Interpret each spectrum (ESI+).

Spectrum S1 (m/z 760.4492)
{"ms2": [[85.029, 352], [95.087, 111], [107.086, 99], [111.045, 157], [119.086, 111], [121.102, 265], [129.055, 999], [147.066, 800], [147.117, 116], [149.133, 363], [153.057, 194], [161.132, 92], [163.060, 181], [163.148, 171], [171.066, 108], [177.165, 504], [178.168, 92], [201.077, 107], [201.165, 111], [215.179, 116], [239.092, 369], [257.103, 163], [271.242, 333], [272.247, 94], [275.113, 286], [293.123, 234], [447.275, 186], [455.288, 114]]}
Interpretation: Likely formula C38H62O14 ([M+NH4]+, ion C38H66NO14+). Class: Prenol lipids. Retention time: 397 s.
Assigned peaks: 85.029 C4H5O2+; 107.086 C8H11+; 111.045 C6H7O2+; 119.086 C9H11+; 121.102 C9H13+; 129.055 C6H9O3+; 147.066 C6H11O4+; 147.117 C11H15+; 149.133 C11H17+; 153.057 C11H7N+•; 161.132 C12H17+; 163.060 C6H11O5+; 163.148 C12H19+; 171.066 C8H11O4+; 177.165 C13H21+; 201.165 C15H21+; 215.179 C16H23+; 239.092 C12H15O5+; 257.103 C12H17O6+; 271.242 C20H31+; 275.113 C12H19O7+; 293.123 C12H21O8+; 447.275 C26H39O6+; 455.288 C24H41NO7+•

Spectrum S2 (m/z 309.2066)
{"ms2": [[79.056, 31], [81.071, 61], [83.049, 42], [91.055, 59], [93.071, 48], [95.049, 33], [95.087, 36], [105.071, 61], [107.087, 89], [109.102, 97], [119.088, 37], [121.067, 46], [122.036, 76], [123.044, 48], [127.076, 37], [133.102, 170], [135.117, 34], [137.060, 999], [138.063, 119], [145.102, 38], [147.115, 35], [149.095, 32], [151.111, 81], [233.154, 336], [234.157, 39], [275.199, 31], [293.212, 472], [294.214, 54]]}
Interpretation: Likely formula C18H28O4 ([M+H]+, ion C18H29O4+). Retention time: 398 s.
Assigned peaks: 81.071 C6H9+; 83.049 C5H7O+; 91.055 C7H7+; 105.071 C8H9+; 107.087 C8H11+; 109.102 C8H13+; 123.044 C7H7O2+; 133.102 C10H13+; 137.060 C8H9O2+; 151.111 C10H15O+; 233.154 C15H21O2+ (C3H8O2 lost)

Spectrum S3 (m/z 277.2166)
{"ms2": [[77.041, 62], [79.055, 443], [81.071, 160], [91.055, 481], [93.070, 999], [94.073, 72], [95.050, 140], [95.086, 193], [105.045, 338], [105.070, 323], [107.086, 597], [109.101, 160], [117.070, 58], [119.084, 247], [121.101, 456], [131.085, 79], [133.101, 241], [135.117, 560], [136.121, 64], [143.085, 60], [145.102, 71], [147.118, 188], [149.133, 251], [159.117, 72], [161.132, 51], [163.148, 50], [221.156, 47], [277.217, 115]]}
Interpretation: Ion formula C18H29O2+; adduct and structure open. Class: Fatty Acyls. Retention time: 404 s.
Assigned peaks: 79.055 C6H7+; 81.071 C6H9+; 91.055 C7H7+; 93.070 C7H9+; 95.050 C6H7O+; 95.086 C7H11+; 105.070 C8H9+; 107.086 C8H11+; 109.101 C8H13+; 117.070 C9H9+; 121.101 C9H13+; 131.085 C10H11+; 133.101 C10H13+; 135.117 C10H15+; 145.102 C11H13+; 147.118 C11H15+; 149.133 C11H17+; 159.117 C12H15+; 161.132 C12H17+; 163.148 C12H19+; 277.217 precursor

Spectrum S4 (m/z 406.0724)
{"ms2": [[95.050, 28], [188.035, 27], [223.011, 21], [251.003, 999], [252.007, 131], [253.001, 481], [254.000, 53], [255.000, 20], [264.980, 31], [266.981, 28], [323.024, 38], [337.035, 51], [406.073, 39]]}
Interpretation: Best structure, with high confidence: Difenoconazole, CC1COC(Cn2cncn2)(c2ccc(Oc3ccc(Cl)cc3)cc2Cl)O1 (C19H17Cl2N3O3, [M+H]+). Retention time: 413 s.
Assigned peaks: 251.003 C13H9Cl2O+; 406.073 precursor
Candidates for C19H17Cl2N3O3 [M+H]+, with the chance of each: Difenoconazole, CC1COC(Cn2cncn2)(c2ccc(Oc3ccc(Cl)cc3)cc2Cl)O1 90%; other 10%

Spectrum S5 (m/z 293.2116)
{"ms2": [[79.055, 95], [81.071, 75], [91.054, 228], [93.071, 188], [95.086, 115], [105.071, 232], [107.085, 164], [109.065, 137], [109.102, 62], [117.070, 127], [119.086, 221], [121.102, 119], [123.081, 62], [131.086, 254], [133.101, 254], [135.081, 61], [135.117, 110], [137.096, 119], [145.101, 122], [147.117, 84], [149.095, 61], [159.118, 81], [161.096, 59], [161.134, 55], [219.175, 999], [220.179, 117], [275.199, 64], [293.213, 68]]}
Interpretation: Ion formula C18H29O3+; adduct and structure open. Retention time: 414 s.
Assigned peaks: 79.055 C6H7+; 81.071 C6H9+; 91.054 C7H7+; 93.071 C7H9+; 95.086 C7H11+; 105.071 C8H9+; 107.085 C8H11+; 109.065 C7H9O+; 109.102 C8H13+; 117.070 C9H9+; 119.086 C9H11+; 121.102 C9H13+; 123.081 C8H11O+; 131.086 C10H11+; 133.101 C10H13+; 135.081 C9H11O+; 135.117 C10H15+; 137.096 C9H13O+; 145.101 C11H13+; 147.117 C11H15+; 149.095 C10H13O+; 159.118 C12H15+; 161.096 C11H13O+; 219.175 C15H23O+ (C3H6O2 lost); 293.213 precursor

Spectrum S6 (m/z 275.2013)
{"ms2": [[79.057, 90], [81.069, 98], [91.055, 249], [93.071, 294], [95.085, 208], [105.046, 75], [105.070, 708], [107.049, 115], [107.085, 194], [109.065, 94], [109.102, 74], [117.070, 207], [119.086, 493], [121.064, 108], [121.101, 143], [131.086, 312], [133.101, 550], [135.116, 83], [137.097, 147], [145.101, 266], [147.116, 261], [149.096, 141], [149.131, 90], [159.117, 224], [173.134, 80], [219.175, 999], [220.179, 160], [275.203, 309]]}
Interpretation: Ion formula C18H27O2+; adduct and structure open. Retention time: 415 s.
Assigned peaks: 91.055 C7H7+; 93.071 C7H9+; 95.085 C7H11+; 105.070 C8H9+; 107.049 C7H7O+; 107.085 C8H11+; 109.065 C7H9O+; 109.102 C8H13+; 117.070 C9H9+; 119.086 C9H11+; 121.064 C8H9O+; 121.101 C9H13+; 131.086 C10H11+; 133.101 C10H13+; 135.116 C10H15+; 137.097 C9H13O+; 145.101 C11H13+; 149.096 C10H13O+; 159.117 C12H15+; 219.175 C15H23O+ (C3H4O lost); 275.203 precursor

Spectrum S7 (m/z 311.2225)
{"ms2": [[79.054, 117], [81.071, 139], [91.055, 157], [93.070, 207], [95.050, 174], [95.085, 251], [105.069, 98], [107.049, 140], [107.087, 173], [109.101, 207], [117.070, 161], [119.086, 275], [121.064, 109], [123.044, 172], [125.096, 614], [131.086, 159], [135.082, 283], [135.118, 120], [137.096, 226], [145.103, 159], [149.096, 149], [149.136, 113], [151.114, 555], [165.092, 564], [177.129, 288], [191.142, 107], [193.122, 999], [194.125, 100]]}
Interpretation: Ion formula C18H31O4+; adduct and structure open. Retention time: 417 s.
Assigned peaks: 79.054 C6H7+; 91.055 C7H7+; 93.070 C7H9+; 95.050 C6H7O+; 95.085 C7H11+; 107.049 C7H7O+; 109.101 C8H13+; 117.070 C9H9+; 119.086 C9H11+; 121.064 C8H9O+; 123.044 C7H7O2+; 125.096 C8H13O+; 131.086 C10H11+; 137.096 C9H13O+; 149.096 C10H13O+; 165.092 C10H13O2+; 193.122 C12H17O2+

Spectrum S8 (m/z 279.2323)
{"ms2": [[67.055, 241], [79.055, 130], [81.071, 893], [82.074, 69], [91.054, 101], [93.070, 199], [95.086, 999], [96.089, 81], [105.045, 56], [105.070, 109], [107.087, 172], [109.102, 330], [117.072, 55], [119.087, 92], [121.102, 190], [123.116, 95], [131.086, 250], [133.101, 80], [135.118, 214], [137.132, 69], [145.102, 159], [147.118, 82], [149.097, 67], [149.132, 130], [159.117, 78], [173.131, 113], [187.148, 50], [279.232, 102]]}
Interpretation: Ion formula C18H31O2+; adduct and structure open. Class: Fatty Acyls. Retention time: 425 s.
Assigned peaks: 79.055 C6H7+; 81.071 C6H9+; 91.054 C7H7+; 93.070 C7H9+; 95.086 C7H11+; 105.070 C8H9+; 107.087 C8H11+; 109.102 C8H13+; 121.102 C9H13+; 131.086 C10H11+; 133.101 C10H13+; 135.118 C10H15+; 137.132 C10H17+; 145.102 C11H13+; 147.118 C11H15+; 149.097 C10H13O+; 149.132 C11H17+; 279.232 precursor

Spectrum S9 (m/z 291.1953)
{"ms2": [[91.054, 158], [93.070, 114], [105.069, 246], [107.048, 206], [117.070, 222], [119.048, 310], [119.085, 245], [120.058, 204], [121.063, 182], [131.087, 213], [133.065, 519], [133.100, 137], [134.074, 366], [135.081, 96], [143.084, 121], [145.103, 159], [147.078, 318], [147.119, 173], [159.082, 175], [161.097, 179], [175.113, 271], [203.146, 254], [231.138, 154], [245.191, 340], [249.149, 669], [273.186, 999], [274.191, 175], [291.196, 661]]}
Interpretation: Ion formula C18H27O3+; adduct and structure open. Retention time: 429 s.
Assigned peaks: 91.054 C7H7+; 93.070 C7H9+; 105.069 C8H9+; 107.048 C7H7O+; 117.070 C9H9+; 119.085 C9H11+; 120.058 C8H8O+•; 133.065 C9H9O+; 135.081 C9H11O+; 159.082 C11H11O+; 161.097 C11H13O+; 231.138 C15H19O2+ (C3H8O lost); 245.191 C17H25O+ (CH2O2 lost); 249.149 C15H21O3+ (C3H6 lost); 273.186 C18H25O2+ (H2O lost); 291.196 precursor

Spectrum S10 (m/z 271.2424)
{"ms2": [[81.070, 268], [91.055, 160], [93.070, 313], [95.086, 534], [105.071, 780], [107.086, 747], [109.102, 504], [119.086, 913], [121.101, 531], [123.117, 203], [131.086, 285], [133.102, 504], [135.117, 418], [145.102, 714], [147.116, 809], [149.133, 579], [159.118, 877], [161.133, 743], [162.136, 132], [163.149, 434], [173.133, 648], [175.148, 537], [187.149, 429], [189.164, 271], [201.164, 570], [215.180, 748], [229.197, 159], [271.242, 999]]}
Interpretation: Ion formula C20H31+; adduct and structure open. Retention time: 432 s.
Assigned peaks: 81.070 C6H9+; 91.055 C7H7+; 93.070 C7H9+; 95.086 C7H11+; 105.071 C8H9+; 107.086 C8H11+; 109.102 C8H13+; 119.086 C9H11+; 121.101 C9H13+; 123.117 C9H15+; 131.086 C10H11+; 133.102 C10H13+; 135.117 C10H15+; 145.102 C11H13+; 147.116 C11H15+; 149.133 C11H17+; 159.118 C12H15+; 161.133 C12H17+; 163.149 C12H19+; 173.133 C13H17+ (C7H14 lost); 175.148 C13H19+ (C7H12 lost); 187.149 C14H19+ (C6H12 lost); 189.164 C14H21+ (C6H10 lost); 201.164 C15H21+ (C5H10 lost); 215.180 C16H23+ (C4H8 lost); 271.242 precursor

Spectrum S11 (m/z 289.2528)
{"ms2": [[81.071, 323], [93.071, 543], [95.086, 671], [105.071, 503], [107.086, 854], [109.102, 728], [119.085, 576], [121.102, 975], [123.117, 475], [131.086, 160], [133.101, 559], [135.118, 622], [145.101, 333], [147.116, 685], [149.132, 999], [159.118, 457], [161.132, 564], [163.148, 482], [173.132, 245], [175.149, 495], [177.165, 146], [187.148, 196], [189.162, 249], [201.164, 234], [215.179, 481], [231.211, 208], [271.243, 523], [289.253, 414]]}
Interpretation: Ion formula C20H33O+; adduct and structure open. Retention time: 432 s.
Assigned peaks: 81.071 C6H9+; 93.071 C7H9+; 95.086 C7H11+; 105.071 C8H9+; 107.086 C8H11+; 109.102 C8H13+; 119.085 C9H11+; 121.102 C9H13+; 123.117 C9H15+; 131.086 C10H11+; 133.101 C10H13+; 135.118 C10H15+; 145.101 C11H13+; 147.116 C11H15+; 149.132 C11H17+; 159.118 C12H15+; 161.132 C12H17+; 163.148 C12H19+; 173.132 C13H17+; 175.149 C13H19+; 177.165 C13H21+; 187.148 C14H19+; 201.164 C15H21+ (C5H12O lost); 215.179 C16H23+ (C4H10O lost); 231.211 C17H27+ (C3H6O lost); 271.243 C20H31+ (H2O lost); 289.253 precursor

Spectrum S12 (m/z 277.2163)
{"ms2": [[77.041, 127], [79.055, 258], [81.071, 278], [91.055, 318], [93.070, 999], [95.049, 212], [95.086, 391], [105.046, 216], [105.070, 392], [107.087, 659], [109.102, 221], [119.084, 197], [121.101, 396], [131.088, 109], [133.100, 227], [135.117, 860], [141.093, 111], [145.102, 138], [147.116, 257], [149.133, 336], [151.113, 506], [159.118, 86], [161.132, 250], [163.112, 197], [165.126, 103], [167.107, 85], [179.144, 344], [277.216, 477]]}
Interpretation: Ion formula C18H29O2+; adduct and structure open. Retention time: 434 s.
Assigned peaks: 79.055 C6H7+; 81.071 C6H9+; 91.055 C7H7+; 93.070 C7H9+; 95.049 C6H7O+; 95.086 C7H11+; 105.070 C8H9+; 107.087 C8H11+; 109.102 C8H13+; 121.101 C9H13+; 135.117 C10H15+; 145.102 C11H13+; 147.116 C11H15+; 149.133 C11H17+; 159.118 C12H15+; 163.112 C11H15O+; 167.107 C10H15O2+; 179.144 C12H19O+ (C6H10O lost); 277.216 precursor

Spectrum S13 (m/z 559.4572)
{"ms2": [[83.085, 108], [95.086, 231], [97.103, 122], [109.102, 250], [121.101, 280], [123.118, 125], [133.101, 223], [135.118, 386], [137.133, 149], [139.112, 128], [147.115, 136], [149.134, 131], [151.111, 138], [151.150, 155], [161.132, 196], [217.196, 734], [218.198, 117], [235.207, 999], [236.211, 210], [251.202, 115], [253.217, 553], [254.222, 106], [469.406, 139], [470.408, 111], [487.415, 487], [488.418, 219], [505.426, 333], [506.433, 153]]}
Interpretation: Likely formula C32H62O7 ([M+H]+, ion C32H63O7+). Retention time: 443 s.
Assigned peaks: 83.085 C6H11+; 95.086 C7H11+; 109.102 C8H13+; 121.101 C9H13+; 123.118 C9H15+; 133.101 C10H13+; 135.118 C10H15+; 137.133 C10H17+; 139.112 C9H15O+; 149.134 C11H17+; 151.111 C10H15O+; 161.132 C12H17+; 217.196 C16H25+; 235.207 C16H27O+; 251.202 C16H27O2+; 253.217 C16H29O2+; 469.406 C32H53O2+ (H10O5 lost); 487.415 C32H55O3+ (H8O4 lost); 505.426 C32H57O4+ (3 H2O lost); 506.433 C32H58O4+•
Candidates for C32H62O7 [M+H]+, with the chance of each: O=C(O)CCCCCCCCC(O)CCCCCCOC(=O)CCCCCCCCC(O)CCCCCCO 17%; O=C(O)CCCCCCCCC(CCCCCCO)OC(=O)CCCCCCCCC(O)CCCCCCO 6%; other 77%

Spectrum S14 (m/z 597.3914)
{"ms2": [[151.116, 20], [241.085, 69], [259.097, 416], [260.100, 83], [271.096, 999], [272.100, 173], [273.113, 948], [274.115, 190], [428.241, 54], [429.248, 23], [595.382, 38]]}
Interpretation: Likely formula C35H52N2O6 ([M+H]+, ion C35H53N2O6+). Retention time: 456 s.
Assigned peaks: 259.097 C15H15O4+; 271.096 C16H15O4+; 273.113 C16H17O4+
Candidates for C35H52N2O6 [M+H]+, with the chance of each: COc1cc(CNC(=O)CCCCC=CC(C)C)cc(-c2cc(CNC(=O)CCCCCC(C)C)cc(OC)c2O)c1O (in silico) 23%; other 77%

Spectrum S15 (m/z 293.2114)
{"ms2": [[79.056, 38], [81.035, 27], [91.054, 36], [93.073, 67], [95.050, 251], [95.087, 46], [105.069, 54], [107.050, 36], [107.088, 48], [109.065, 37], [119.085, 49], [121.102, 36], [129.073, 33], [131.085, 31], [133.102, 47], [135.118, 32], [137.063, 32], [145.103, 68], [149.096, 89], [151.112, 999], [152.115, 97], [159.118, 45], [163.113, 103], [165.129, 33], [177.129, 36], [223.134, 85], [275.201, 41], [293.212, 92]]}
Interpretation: Ion formula C18H29O3+; adduct and structure open. Retention time: 461 s.
Assigned peaks: 95.050 C6H7O+; 105.069 C8H9+; 119.085 C9H11+; 133.102 C10H13+; 149.096 C10H13O+; 151.112 C10H15O+; 159.118 C12H15+; 163.113 C11H15O+; 223.134 C13H19O3+ (C5H10 lost); 275.201 C18H27O2+ (H2O lost); 293.212 precursor

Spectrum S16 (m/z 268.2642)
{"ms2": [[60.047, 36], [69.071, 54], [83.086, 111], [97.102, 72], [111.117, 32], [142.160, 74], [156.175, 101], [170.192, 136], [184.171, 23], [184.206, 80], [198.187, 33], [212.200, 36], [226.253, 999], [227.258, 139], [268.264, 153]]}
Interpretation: Ion formula C17H34NO+; adduct and structure open. Retention time: 487 s.
Assigned peaks: 83.086 C6H11+; 97.102 C7H13+; 142.160 C9H20N+; 156.175 C10H22N+; 184.206 C12H26N+ (C5H8O lost); 226.253 C15H32N+ (C2H2O lost); 268.264 precursor
Candidates for C17H33NO [M+H]+, with the chance of each: CCCCC=CCCCCCCCCCNC(C)=O (in silico) 10%; other 90%

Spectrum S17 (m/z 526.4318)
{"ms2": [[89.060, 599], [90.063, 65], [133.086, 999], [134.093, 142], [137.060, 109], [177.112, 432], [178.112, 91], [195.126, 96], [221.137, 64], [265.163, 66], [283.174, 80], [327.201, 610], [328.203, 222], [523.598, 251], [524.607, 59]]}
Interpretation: Likely formula C27H56O8 ([M+NH4]+, ion C27H60NO8+). Retention time: 489 s.
Assigned peaks: 137.060 C8H9O2+; 327.201 C14H31O8+
Candidates for C27H56O8 [M+NH4]+, with the chance of each: CCCCCCCCCCCCCOCCOCCOCCOCCOCCOCCOCCO 19%; CCCCCCCCCCCC(C)OCCOCCOCCOCCOCCOCCOCCO (in silico) 10%; other 71%

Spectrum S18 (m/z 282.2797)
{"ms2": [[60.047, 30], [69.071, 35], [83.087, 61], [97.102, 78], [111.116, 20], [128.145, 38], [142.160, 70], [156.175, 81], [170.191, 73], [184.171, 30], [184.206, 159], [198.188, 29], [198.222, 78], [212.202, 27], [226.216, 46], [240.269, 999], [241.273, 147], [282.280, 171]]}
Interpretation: Ion formula C18H36NO+; adduct and structure open. Retention time: 509 s.
Assigned peaks: 83.087 C6H11+; 97.102 C7H13+; 142.160 C9H20N+; 156.175 C10H22N+; 170.191 C11H24N+; 184.206 C12H26N+ (C6H10O lost); 198.222 C13H28N+ (C5H8O lost); 240.269 C16H34N+ (C2H2O lost); 282.280 precursor
Candidates for C18H35NO [M+H]+, with the chance of each: CCCCCCC=CCCCCCCCCNC(C)=O (in silico) 16%; other 84%

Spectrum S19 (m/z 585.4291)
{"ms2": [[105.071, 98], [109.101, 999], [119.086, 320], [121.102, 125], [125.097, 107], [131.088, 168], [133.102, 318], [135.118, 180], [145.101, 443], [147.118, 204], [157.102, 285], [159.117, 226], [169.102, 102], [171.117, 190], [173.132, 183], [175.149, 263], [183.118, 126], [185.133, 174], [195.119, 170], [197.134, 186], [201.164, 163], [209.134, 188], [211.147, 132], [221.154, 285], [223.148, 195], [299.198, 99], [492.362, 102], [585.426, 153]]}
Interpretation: C40H56O3, [M+H]+: Antheraxanthin or an isomer (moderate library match). CC(C=CC=C(C)C=CC1=C(C)CC(O)CC1(C)C)=CC=CC=C(C)C=CC=C(C)C=CC12OC1(C)CC(O)CC2(C)C. Retention time: 547 s.
Assigned peaks: 105.071 C8H9+; 109.101 C8H13+; 119.086 C9H11+; 121.102 C9H13+; 133.102 C10H13+; 135.118 C10H15+; 145.101 C11H13+; 157.102 C12H13+; 159.117 C12H15+; 169.102 C13H13+; 171.117 C13H15+; 173.132 C13H17+; 175.149 C13H19+; 183.118 C14H15+; 185.133 C14H17+; 197.134 C15H17+; 201.164 C15H21+; 209.134 C16H17+; 221.154 C14H21O2+; 223.148 C17H19+; 585.426 precursor

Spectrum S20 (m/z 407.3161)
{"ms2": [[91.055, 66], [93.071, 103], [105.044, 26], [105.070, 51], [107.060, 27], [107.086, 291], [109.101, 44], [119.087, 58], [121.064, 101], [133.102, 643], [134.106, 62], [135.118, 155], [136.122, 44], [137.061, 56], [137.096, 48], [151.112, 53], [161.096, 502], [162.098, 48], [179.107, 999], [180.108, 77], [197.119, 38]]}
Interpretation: Likely formula C25H42O4 ([M+H]+, ion C25H43O4+). Retention time: 578 s.
Assigned peaks: 91.055 C7H7+; 105.070 C8H9+; 107.086 C8H11+; 109.101 C8H13+; 119.087 C9H11+; 121.064 C8H9O+; 133.102 C10H13+; 137.096 C9H13O+; 151.112 C10H15O+; 161.096 C11H13O+; 179.107 C11H15O2+
Candidates for C25H42O4 [M+H]+, with the chance of each: CCCCCCCCCCCCCC(=O)OC1CC(C)(C)C2=CC(=O)OC2(C)C1 (in silico) 21%; other 79%

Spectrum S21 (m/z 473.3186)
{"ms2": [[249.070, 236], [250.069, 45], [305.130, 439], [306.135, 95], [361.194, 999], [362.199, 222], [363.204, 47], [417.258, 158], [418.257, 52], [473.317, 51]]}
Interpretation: Likely formula C29H45O3P ([M+H]+, ion C29H46O3P+). Class: Benzene and substituted derivatives. Retention time: 590 s.
Assigned peaks: 305.130 C17H22O3P+; 361.194 C21H30O3P+; 473.317 precursor
Candidates for C29H45O3P [M+H]+, with the chance of each: CC(C)(C)c1ccc(OP(C)(=O)Oc2ccc(C(C)(C)C)cc2C(C)(C)C)c(C(C)(C)C)c1 25%; bis(2,4-ditert-butylphenyl) methyl phosphite, COP(Oc1ccc(C(C)(C)C)cc1C(C)(C)C)Oc1ccc(C(C)(C)C)cc1C(C)(C)C 14%; Cc1cc(C(C)(C)C)c(OP(O)Oc2ccc(C(C)(C)C)cc2C(C)(C)C)c(C(C)(C)C)c1 11%; other 50%

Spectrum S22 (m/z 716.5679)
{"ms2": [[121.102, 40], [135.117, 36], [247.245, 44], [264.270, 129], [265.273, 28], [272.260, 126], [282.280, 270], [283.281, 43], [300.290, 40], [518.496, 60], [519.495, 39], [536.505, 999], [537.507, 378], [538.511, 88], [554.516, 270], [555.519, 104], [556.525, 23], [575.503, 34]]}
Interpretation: Likely formula C40H77NO9 ([M+H]+, ion C40H78NO9+). Class: Sphingolipids. Retention time: 609 s.
Assigned peaks: 264.270 C18H34N+; 272.260 C16H34NO2+; 282.280 C18H36NO+; 518.496 C34H64NO2+; 536.505 C34H66NO3+; 554.516 C34H68NO4+

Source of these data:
Source given for the study: food metagenome
Instrument: maXis
Preparation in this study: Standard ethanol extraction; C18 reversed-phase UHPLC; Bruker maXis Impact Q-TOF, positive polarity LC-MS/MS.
Run details: extract: ethanol; method: C18 RP-UHPLC, positive mode, maXis Impact; material: grape
Data set: GFOP - Food - Plate12 fruit vegetable
